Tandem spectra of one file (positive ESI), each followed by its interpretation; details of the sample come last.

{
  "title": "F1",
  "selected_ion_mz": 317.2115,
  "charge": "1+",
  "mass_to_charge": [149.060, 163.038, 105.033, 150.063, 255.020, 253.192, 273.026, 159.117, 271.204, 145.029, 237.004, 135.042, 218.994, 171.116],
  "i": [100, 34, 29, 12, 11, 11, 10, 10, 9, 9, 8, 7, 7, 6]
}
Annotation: The ion is C20H29O3+. RT = 240 s.
Annotated peaks: 271.204: C19H27O+ (loss of CH2O2) | 253.192: C19H25+ (loss of CH2O2 + H2O) | 171.116: C13H15+ (loss of C7H14O3) | 163.038: C9H7O3+ (loss of C11H22) | 159.117: C12H15+ (loss of C8H14O3) | 149.060: C9H9O2+ (loss of C11H20O) | 145.029: C9H5O2+ (loss of C11H24O) | 105.033: C7H5O+

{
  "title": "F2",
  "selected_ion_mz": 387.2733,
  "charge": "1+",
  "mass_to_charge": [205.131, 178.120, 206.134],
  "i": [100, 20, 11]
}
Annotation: The ion is C20H36N4NaO2+. RT = 247 s.
Annotated peaks: 205.131: C10H18N2NaO+ (loss of C10H18N2O)

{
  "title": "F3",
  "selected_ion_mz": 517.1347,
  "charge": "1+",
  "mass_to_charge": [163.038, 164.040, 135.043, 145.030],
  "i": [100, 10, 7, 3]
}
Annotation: Isochlorogenic acid A, O=C(C=Cc1ccc(O)c(O)c1)OC1CC(O)(C(=O)O)CC(OC(=O)C=Cc2ccc(O)c(O)c2)C1O or a close isomer (C25H24O12, [M+H]+). Likely class: Organooxygen compounds. RT = 252 s.
Annotated peaks: 163.038: C9H7O3+ | 135.043: C8H7O2+
Structure candidates for C25H24O12 [M+H]+, most likely first: Isochlorogenic acid A, O=C(C=Cc1ccc(O)c(O)c1)OC1CC(O)(C(=O)O)CC(OC(=O)C=Cc2ccc(O)c(O)c2)C1O, p=41% | 3,4-di-O-caffeoylquinic acid, O=C(C=Cc1ccc(O)c(O)c1)OC1CC(O)(C(=O)O)CC(O)C1OC(=O)C=Cc1ccc(O)c(O)c1, p=17% | Cynarin, O=C(C=Cc1ccc(O)c(O)c1)OC1CC(OC(=O)C=Cc2ccc(O)c(O)c2)(C(=O)O)CC(O)C1O, p=13% | 1,4-Dicaffeoylquinic acid, O=C(C=Cc1ccc(O)c(O)c1)OC1C(O)CC(OC(=O)C=Cc2ccc(O)c(O)c2)(C(=O)O)CC1O, p=6% | none of these, p=23%

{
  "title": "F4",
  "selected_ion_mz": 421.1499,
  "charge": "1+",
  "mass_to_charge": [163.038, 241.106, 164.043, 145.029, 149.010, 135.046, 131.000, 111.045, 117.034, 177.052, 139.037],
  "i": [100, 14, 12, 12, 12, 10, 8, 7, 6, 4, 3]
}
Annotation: The ion is C21H25O9+. RT = 265 s.
Annotated peaks: 241.106: C12H17O5+ (loss of C9H8O4) | 163.038: C9H7O3+ | 145.029: C9H5O2+ | 117.034: C8H5O+ | 111.045: C6H7O2+

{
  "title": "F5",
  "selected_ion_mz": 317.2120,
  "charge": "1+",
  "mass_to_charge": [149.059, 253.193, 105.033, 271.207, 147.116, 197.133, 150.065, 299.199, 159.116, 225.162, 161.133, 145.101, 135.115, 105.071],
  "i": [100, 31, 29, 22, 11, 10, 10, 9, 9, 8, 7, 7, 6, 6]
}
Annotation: The ion is C20H29O3+. RT = 296 s.
Annotated peaks: 299.199: C20H27O2+ (loss of H2O) | 271.207: C19H27O+ (loss of CH2O2) | 253.193: C19H25+ (loss of CH2O2 + H2O) | 225.162: C17H21+ (loss of C3H8O3) | 197.133: C15H17+ (loss of C5H12O3) | 161.133: C12H17+ (loss of C8H12O3) | 159.116: C12H15+ (loss of C8H14O3) | 149.059: C9H9O2+ (loss of C11H20O) | 147.116: C11H15+ (loss of C9H14O3) | 145.101: C11H13+ (loss of C9H16O3) | 105.071: C8H9+ | 105.033: C7H5O+

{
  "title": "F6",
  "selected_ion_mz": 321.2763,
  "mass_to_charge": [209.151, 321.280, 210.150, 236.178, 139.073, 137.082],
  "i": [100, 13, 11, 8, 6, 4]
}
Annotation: No annotation. RT = 366 s

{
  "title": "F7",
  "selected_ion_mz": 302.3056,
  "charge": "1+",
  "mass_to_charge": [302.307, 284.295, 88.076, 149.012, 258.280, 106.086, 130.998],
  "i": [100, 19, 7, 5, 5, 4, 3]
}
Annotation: The ion is C18H40NO2+. RT = 387 s.
Annotated peaks: 302.307: precursor | 284.295: C18H38NO+ (loss of H2O) | 258.280: C16H36NO+ (loss of C2H4O)

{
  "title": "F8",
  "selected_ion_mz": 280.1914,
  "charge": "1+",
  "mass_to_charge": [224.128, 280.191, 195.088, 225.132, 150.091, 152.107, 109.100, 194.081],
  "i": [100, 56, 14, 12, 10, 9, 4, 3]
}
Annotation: Likely formula C16H25NO3 ([M+H]+, ion C16H26NO3+). RT = 418 s.
Annotated peaks: 280.191: precursor | 224.128: C12H18NO3+ (loss of C4H8) | 152.107: C9H14NO+ (loss of C7H12O2) | 150.091: C9H12NO+ (loss of C7H14O2)

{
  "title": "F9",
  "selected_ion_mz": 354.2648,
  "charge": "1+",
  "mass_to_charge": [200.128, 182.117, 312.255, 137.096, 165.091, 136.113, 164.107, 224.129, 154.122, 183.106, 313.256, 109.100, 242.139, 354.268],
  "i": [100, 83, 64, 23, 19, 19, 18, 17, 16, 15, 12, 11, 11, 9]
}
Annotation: The ion is C20H36NO4+. RT = 427 s.
Annotated peaks: 312.255: C18H34NO3+ (loss of C2H2O) | 242.139: C12H20NO4+ (loss of C8H16) | 224.129: C12H18NO3+ (loss of C8H18O) | 200.128: C10H18NO3+ (loss of C10H18O) | 182.117: C10H16NO2+ (loss of C10H20O2) | 165.091: C10H13O2+ (loss of C10H23NO2) | 164.107: C10H14NO+ (loss of C10H22O3) | 154.122: C9H16NO+ | 137.096: C9H13O+ | 136.113: C9H14N+ | 109.100: C8H13+

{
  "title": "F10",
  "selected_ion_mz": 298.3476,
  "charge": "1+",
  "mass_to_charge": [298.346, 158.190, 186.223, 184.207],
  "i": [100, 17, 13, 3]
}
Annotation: The ion is C20H44N+. Likely class: Organonitrogen compounds. RT = 443 s.
Annotated peaks: 298.346: precursor | 186.223: C12H28N+ (loss of C8H16) | 184.207: C12H26N+ (loss of C8H18) | 158.190: C10H24N+ (loss of C10H20)

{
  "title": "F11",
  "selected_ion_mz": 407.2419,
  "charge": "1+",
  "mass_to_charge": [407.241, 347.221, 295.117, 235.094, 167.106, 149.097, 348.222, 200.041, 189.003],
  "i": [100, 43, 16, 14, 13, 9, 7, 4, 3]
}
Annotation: Likely formula C21H36O6 ([M+Na]+, ion C21H36NaO6+). RT = 461 s.
Annotated peaks: 407.241: precursor | 295.117: C13H20NaO6+ (loss of C8H16) | 235.094: C11H16NaO4+ (loss of C10H20O2) | 149.097: C10H13O+

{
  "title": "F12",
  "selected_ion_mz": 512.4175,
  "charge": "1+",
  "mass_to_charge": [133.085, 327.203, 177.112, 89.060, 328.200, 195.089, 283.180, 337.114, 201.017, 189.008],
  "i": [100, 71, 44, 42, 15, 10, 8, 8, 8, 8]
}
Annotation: Likely formula C26H54O8 ([M+NH4]+, ion C26H58NO8+). Likely class: Organooxygen compounds. RT = 466 s.
Annotated peaks: 327.203: C14H31O8+ (loss of C12H27N) | 177.112: C8H17O4+ | 133.085: C6H13O3+ | 89.060: C4H9O2+
Structure candidates for C26H54O8 [M+NH4]+, most likely first: Dodecylheptaglycol, CCCCCCCCCCCCOCCOCCOCCOCCOCCOCCOCCO, p=38% | CCCCCCCCCCC(C)OCCOCCOCCOCCOCCOCCOCCO (in silico), p=4% | CCCCCCCC(CCCC)OCCOCCOCCOCCOCCOCCOCCO, p=4% | none of these, p=54%

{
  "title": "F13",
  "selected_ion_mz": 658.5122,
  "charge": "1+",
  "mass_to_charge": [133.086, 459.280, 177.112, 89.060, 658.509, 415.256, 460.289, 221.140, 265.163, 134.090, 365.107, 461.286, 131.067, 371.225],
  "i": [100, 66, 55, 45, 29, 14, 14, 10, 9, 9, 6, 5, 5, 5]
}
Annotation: Likely formula C33H68O11 ([M+NH4]+, ion C33H72NO11+). Likely class: Organooxygen compounds. RT = 486 s.
Annotated peaks: 658.509: precursor | 459.280: C20H43O11+ (loss of C13H29N) | 415.256: C18H39O10+ | 371.225: C16H35O9+ | 265.163: C12H25O6+ | 221.140: C10H21O5+ | 177.112: C8H17O4+ | 133.086: C6H13O3+ | 89.060: C4H9O2+
Structure candidates for C33H68O11 [M+NH4]+, most likely first: CCCCCCCCCCCC(C)OCCOCCOCCOCCOCCOCCOCCOCCOCCOCCO, p=13% | C13-Alcohol-10-ethoxylate, CCCCCCCCCCCCCOCCOCCOCCOCCOCCOCCOCCOCCOCCOCCO, p=11% | none of these, p=76%

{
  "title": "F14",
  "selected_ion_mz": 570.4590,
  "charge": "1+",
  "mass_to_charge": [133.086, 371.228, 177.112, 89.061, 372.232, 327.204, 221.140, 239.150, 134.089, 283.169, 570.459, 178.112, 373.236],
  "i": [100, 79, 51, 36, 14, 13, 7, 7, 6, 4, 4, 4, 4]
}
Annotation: Likely formula C29H60O9 ([M+NH4]+, ion C29H64NO9+). Likely class: Organooxygen compounds. RT = 487 s.
Annotated peaks: 570.459: precursor | 371.228: C16H35O9+ (loss of C13H29N) | 239.150: C10H23O6+ | 177.112: C8H17O4+ | 133.086: C6H13O3+ | 89.061: C4H9O2+
Structure candidates for C29H60O9 [M+NH4]+, most likely first: CCCCCCCCCCCC(C)OCCOCCOCCOCCOCCOCCOCCOCCO, p=26% | CCCCCCCCCCCCCOCCOCCOCCOCCOCCOCCOCCOCCO, p=14% | CCCCCCCCCCC(CC)OCCOCCOCCOCCOCCOCCOCCOCCO (in silico), p=4% | CCCCCCC(CCCCCC)OCCOCCOCCOCCOCCOCCOCCOCCO (in silico), p=3% | none of these, p=53%

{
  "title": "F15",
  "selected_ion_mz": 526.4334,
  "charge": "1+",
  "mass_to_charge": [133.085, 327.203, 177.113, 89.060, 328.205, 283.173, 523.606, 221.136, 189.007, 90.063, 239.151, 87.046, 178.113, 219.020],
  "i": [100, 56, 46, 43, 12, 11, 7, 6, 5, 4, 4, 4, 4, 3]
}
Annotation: Likely formula C27H56O8 ([M+NH4]+, ion C27H60NO8+). Likely class: Organooxygen compounds. RT = 489 s.
Annotated peaks: 327.203: C14H31O8+ (loss of C13H29N) | 283.173: C12H27O7+
Structure candidates for C27H56O8 [M+NH4]+, most likely first: CCCCCCCCCCCCCOCCOCCOCCOCCOCCOCCOCCO, p=19% | CCCCCCCCCCCC(C)OCCOCCOCCOCCOCCOCCOCCO (in silico), p=10% | none of these, p=71%

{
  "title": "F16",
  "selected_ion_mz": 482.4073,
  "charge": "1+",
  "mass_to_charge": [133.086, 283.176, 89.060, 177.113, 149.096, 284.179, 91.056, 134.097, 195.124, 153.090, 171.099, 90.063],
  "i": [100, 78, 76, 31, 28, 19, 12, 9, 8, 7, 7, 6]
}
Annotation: Likely formula C25H52O7 ([M+NH4]+, ion C25H56NO7+). Likely class: Organooxygen compounds. RT = 489 s.
Annotated peaks: 283.176: C12H27O7+ (loss of C13H29N) | 195.124: C8H19O5+ | 153.090: C9H13O2+ | 149.096: C10H13O+ | 91.056: C7H7+
Structure candidates for C25H52O7 [M+NH4]+, most likely first: CCCCCCCCCCCCCOCCOCCOCCOCCOCCOCCO, p=50% | none of these, p=50%

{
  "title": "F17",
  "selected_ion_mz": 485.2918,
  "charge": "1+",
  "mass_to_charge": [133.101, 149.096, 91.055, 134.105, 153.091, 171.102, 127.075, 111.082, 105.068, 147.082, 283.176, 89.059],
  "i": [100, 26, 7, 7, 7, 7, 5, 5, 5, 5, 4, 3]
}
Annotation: C29H40O6, [M+H]+: CCCc1ccc(C2OC(C(O)CO)C3OC(c4ccc(CCC)cc4)OC(CCC)C3O2)cc1 or an isomer (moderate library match). Compound class: Benzene and substituted derivatives. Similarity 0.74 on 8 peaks. RT = 491 s.
Annotated peaks: 153.091: C9H13O2+ | 149.096: C10H13O+ | 133.101: C10H13+ | 91.055: C7H7+

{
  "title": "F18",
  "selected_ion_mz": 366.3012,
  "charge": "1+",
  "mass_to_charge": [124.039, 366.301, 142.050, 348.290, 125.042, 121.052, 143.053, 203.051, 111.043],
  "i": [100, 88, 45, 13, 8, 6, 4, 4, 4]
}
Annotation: Likely formula C22H39NO3 ([M+H]+, ion C22H40NO3+). RT = 513 s.
Annotated peaks: 366.301: precursor | 348.290: C22H38NO2+ (loss of H2O) | 142.050: C6H8NO3+ | 124.039: C6H6NO2+

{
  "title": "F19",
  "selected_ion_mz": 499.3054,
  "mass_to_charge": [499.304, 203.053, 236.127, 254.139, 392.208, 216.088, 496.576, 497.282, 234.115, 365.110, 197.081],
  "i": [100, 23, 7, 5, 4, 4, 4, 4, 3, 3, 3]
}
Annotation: No confident match or formula. RT = 526 s

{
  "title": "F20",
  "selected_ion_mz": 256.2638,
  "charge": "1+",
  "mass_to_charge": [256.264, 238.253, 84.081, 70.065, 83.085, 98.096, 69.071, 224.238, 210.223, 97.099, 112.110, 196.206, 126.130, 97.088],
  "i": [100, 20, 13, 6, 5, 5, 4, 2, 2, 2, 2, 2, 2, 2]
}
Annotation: The ion is C16H34NO+. Possibly formed in the source. RT = 556 s.
Annotated peaks: 256.264: precursor | 238.253: C16H32N+ (loss of H2O) | 224.238: C15H30N+ (loss of CH4O) | 210.223: C14H28N+ (loss of C2H6O) | 196.206: C13H26N+ (loss of C3H8O) | 98.096: C6H12N+ (loss of C10H22O) | 84.081: C5H10N+ (loss of C11H24O) | 83.085: C6H11+ (loss of C10H23NO) | 70.065: C4H8N+ (loss of C12H26O) | 69.071: C5H9+ (loss of C11H25NO)

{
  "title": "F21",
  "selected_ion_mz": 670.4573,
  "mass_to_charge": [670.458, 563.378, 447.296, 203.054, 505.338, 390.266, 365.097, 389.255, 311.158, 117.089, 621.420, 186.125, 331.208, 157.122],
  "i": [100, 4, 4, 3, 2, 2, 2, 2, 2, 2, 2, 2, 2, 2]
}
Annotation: No annotation. RT = 562 s

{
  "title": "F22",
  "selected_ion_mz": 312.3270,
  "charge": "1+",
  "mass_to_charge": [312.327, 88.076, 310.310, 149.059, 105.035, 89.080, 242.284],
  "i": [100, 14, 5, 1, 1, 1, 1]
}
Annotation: The ion is C20H42NO+. RT = 566 s.
Annotated peaks: 312.327: precursor | 242.284: C16H36N+ (loss of C4H6O) | 88.076: C4H10NO+

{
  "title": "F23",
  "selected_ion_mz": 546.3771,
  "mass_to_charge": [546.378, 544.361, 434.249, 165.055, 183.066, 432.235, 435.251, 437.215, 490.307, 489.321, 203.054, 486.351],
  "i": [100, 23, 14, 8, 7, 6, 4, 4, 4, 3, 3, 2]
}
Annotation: Not annotated. RT = 572 s

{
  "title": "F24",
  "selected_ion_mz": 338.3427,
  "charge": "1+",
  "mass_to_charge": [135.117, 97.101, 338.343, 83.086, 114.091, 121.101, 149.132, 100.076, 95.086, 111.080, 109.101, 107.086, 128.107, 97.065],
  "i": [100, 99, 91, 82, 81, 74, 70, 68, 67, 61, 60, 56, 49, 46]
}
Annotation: The ion is C22H44NO+. Likely class: Fatty Acyls. RT = 585 s.
Annotated peaks: 338.343: precursor | 149.132: C11H17+ (loss of C11H27NO) | 135.117: C10H15+ | 128.107: C7H14NO+ | 121.101: C9H13+ | 114.091: C6H12NO+ | 111.080: C7H11O+ | 109.101: C8H13+ | 107.086: C8H11+ | 100.076: C5H10NO+ | 97.101: C7H13+ | 97.065: C6H9O+ | 95.086: C7H11+ | 83.086: C6H11+

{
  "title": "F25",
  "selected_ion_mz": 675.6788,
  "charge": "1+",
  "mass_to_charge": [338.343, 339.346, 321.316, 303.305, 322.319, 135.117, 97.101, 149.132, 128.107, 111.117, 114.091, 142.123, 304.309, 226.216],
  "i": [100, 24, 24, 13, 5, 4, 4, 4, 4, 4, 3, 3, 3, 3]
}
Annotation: The ion is C44H87N2O2+. Likely class: Fatty Acyls. RT = 585 s.
Annotated peaks: 338.343: C22H44NO+ | 321.316: C22H41O+ | 303.305: C22H39+ | 135.117: C10H15+

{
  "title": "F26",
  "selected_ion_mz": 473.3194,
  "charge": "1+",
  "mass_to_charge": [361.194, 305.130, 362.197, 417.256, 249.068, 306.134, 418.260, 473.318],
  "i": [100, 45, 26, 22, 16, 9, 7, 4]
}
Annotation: Likely formula C29H45O3P ([M+H]+, ion C29H46O3P+). Likely class: Benzene and substituted derivatives. RT = 587 s.
Annotated peaks: 473.318: precursor | 417.256: C25H38O3P+ (loss of C4H8) | 361.194: C21H30O3P+ (loss of C8H16) | 305.130: C17H22O3P+ (loss of C12H24)
Structure candidates for C29H45O3P [M+H]+, most likely first: CC(C)(C)c1ccc(OP(C)(=O)Oc2ccc(C(C)(C)C)cc2C(C)(C)C)c(C(C)(C)C)c1, p=25% | bis(2,4-ditert-butylphenyl) methyl phosphite, COP(Oc1ccc(C(C)(C)C)cc1C(C)(C)C)Oc1ccc(C(C)(C)C)cc1C(C)(C)C, p=14% | Cc1cc(C(C)(C)C)c(OP(O)Oc2ccc(C(C)(C)C)cc2C(C)(C)C)c(C(C)(C)C)c1, p=11% | none of these, p=50%

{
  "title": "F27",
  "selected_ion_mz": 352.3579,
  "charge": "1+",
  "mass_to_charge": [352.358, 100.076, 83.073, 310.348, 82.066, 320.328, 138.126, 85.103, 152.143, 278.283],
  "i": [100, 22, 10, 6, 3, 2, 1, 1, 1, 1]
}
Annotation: Tentative composition C23H46NO+. RT = 592 s.
Annotated peaks: 352.358: precursor | 320.328: C22H42N+ (loss of CH4O) | 310.348: C21H44N+ (loss of C2H2O) | 278.283: C19H36N+ (loss of C4H10O) | 152.143: C10H18N+ | 138.126: C9H16N+ | 100.076: C5H10NO+ | 85.103: C6H13+ | 82.066: C5H8N+

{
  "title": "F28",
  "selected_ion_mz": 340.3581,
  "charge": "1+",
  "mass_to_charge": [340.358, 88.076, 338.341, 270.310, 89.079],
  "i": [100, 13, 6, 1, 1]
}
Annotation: Likely formula C22H45NO ([M+H]+, ion C22H46NO+). RT = 601 s.
Annotated peaks: 340.358: precursor | 88.076: C4H10NO+
Structure candidates for C22H45NO [M+H]+, most likely first: N-octadecylbutanamide, CCCCCCCCCCCCCCCCCCNC(=O)CCC, p=11% | 4-octadecylmorpholine, CCCCCCCCCCCCCCCCCCN1CCOCC1, p=6% | 2-methyl-N-octadecylpropanamide, CCCCCCCCCCCCCCCCCCNC(=O)C(C)C, p=3% | none of these, p=80%

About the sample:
Source given for the study: food metagenome
Acquired on: maXis
Beverage category: fruit
Method: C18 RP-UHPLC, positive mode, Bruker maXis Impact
Extract: ethanol extraction
Material: coffee liqueur
Study: GFOP beverage
